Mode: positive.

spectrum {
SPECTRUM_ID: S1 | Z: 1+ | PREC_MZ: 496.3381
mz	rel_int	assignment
104.107	58	C5H14NO+
184.073	100	C5H15NO4P+
258.109	3
313.273	3
478.328	12	C24H49NO6P+
496.338	26	precursor
}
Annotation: Lipid: LPC 16:0 (C24H50NO7P, [M+H]+). RT = 1198 s

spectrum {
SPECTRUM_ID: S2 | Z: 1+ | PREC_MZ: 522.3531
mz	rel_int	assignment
104.107	50	C5H14NO+
184.073	100	C5H15NO4P+
258.109	3
339.289	3
504.343	9	C26H51NO6P+
522.354	20	precursor
}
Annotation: lysophosphatidylcholine; LPC 18:1; C26H52NO7P; [M+H]+. RT = 1317 s

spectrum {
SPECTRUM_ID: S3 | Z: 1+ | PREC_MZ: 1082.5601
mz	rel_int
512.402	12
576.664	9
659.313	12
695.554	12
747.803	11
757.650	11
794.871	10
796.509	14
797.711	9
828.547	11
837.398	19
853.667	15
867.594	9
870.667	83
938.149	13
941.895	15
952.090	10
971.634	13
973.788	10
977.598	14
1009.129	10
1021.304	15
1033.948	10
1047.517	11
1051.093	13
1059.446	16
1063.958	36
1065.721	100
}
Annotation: Not annotated. RT = 1478 s

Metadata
Source: Homo sapiens
Instrument: LTQ Orbitrap Velos
Study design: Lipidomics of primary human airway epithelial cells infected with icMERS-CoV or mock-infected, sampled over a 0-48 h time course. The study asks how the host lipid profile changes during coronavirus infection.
Time: 24 h
Method: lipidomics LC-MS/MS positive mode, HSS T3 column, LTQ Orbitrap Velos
Treatment: icMERS-CoV infection
Material: primary human airway epithelial cells
Data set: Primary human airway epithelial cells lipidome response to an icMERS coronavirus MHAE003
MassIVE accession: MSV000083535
